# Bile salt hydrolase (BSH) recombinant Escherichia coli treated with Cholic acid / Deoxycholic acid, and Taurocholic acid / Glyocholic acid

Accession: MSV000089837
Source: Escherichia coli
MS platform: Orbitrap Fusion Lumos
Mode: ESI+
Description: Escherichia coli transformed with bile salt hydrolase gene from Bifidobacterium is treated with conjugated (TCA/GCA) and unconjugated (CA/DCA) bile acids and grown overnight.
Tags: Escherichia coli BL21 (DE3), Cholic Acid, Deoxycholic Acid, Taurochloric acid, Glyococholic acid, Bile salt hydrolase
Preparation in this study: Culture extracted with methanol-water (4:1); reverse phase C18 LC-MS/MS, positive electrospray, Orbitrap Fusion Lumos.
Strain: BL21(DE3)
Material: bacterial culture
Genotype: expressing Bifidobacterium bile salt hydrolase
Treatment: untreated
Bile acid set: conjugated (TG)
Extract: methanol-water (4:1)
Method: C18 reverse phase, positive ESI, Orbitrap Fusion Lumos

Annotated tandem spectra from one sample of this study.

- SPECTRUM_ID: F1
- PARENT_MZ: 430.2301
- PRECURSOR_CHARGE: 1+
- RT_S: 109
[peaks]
	70.065: 32.91 "C4H8N+"
	86.096: 15.69 "C5H12N+"
	148.076: 5.20
	148.081: 6.92
	148.087: 4.71
	148.092: 4.41
	183.113: 3.95
	203.103: 100.00 "C8H15N2O4+"
	226.119: 4.88 "C10H16N3O3+"
	228.134: 9.27 "C10H18N3O3+"
	230.113: 3.15
	283.092: 5.18 "C12H15N2O6+"
	317.146: 3.49
	430.230: 13.38 "precursor"
$$$$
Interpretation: C18H32N5O7+; most likely C18H31N5O7 as [M+H]+. No structure assigned. (p = 0.97)

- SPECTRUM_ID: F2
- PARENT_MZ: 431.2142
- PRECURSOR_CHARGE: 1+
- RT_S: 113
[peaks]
	70.065: 49.80 "C4H8N+"
	72.081: 6.86 "C4H10N+"
	148.060: 4.33
	148.079: 3.86
	148.084: 3.60
	157.097: 6.05 "C7H13N2O2+"
	169.133: 12.37 "C9H17N2O+"
	185.092: 15.16 "C8H13N2O3+"
	197.128: 14.34 "C10H17N2O2+"
	217.082: 8.09 "C8H13N2O5+"
	235.092: 17.43 "C8H15N2O6+"
	332.145: 50.00 "C13H22N3O7+ (C5H9NO lost)"
	413.203: 3.52 "C18H29N4O7+ (H2O lost)"
	431.214: 100.00 "precursor"
$$$$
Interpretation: C18H31N4O8+; most likely C18H30N4O8 as [M+H]+. No structure assigned. (p = 0.97).
Structure candidates for C18H30N4O8 [M+H]+, most likely first: CC(C)C(N)C(=O)N1CCCC1C(=O)NC(CO)C(=O)NC(CCC(=O)O)C(=O)O (in silico): 0.20 | something else: 0.80

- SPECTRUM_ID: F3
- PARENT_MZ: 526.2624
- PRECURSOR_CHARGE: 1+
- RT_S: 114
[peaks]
	86.096: 12.23 "C5H12N+"
	110.071: 56.45 "C5H8N3+"
	156.077: 3.17 "C6H10N3O2+"
	187.071: 2.93 "C7H11N2O4+"
	209.103: 7.50 "C9H13N4O2+"
	227.114: 39.21 "C9H15N4O3+"
	342.222: 2.23
	391.209: 6.90 "C18H27N6O4+"
	397.220: 3.10 "C17H29N6O5+"
	409.220: 3.91 "C18H29N6O5+"
	419.204: 4.62 "C19H27N6O5+"
	437.214: 9.23 "C19H29N6O6+ (C3H7NO2 lost)"
	508.252: 27.12 "C22H34N7O7+ (H2O lost)"
	526.262: 100.00 "precursor"
$$$$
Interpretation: C22H36N7O8+; most likely C22H35N7O8 as [M+H]+. No structure assigned. Class: Polypeptides. (p = 0.98).
Structure candidates for C22H35N7O8 [M+H]+, most likely first: CCC(C)C(NC(=O)CNC(=O)C(N)CCC(=O)O)C(=O)NC(Cc1cnc[nH]1)C(=O)NC(C)C(=O)O (in silico): 0.14 | CC(C)CC(NC(=O)CNC(=O)C(N)CCC(=O)O)C(=O)NC(Cc1cnc[nH]1)C(=O)NC(C)C(=O)O: 0.08 | something else: 0.78

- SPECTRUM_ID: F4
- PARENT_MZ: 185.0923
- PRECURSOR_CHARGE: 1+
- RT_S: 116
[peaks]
	60.044: 27.83 "C2H6NO+"
	70.065: 100.00 "C4H8N+"
	98.060: 5.81 "C5H8NO+ (C3H5NO2 lost)"
	125.071: 4.04 "C6H9N2O+ (C2H4O2 lost)"
	137.071: 3.08
	139.087: 7.54 "C7H11N2O+ (CH2O2 lost)"
	157.097: 20.69 "C7H13N2O2+ (CO lost)"
	167.082: 3.53
	185.092: 65.23 "precursor"
$$$$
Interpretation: The ion is C8H13N2O3+. Possibly formed in the source. (p = 1.00)

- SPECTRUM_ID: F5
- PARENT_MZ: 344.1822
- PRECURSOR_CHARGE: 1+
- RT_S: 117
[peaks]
	70.065: 26.17 "C4H8N+"
	72.081: 60.55 "C4H10N+"
	84.044: 12.32 "C4H6NO+"
	102.055: 13.01 "C4H8NO2+"
	116.071: 100.00 "C5H10NO2+"
	156.102: 1.45
	181.097: 1.23
	183.113: 2.83
	183.149: 1.63
	201.123: 46.85 "C9H17N2O3+"
	227.103: 13.76 "C10H15N2O4+"
	229.118: 55.42 "C10H17N2O4+"
	245.113: 1.51
	344.182: 3.24 "precursor"
$$$$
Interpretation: C15H26N3O6+; most likely C15H25N3O6 as [M+H]+. No structure assigned. (p = 1.00).
Structure candidates for C15H25N3O6 [M+H]+, most likely first: Val-Glu-Pro, CC(C)C(N)C(=O)NC(CCC(=O)O)C(=O)N1CCCC1C(=O)O: 0.38 | Glu-Val-Pro, CC(C)C(NC(=O)C(N)CCC(=O)O)C(=O)N1CCCC1C(=O)O: 0.11 | something else: 0.51
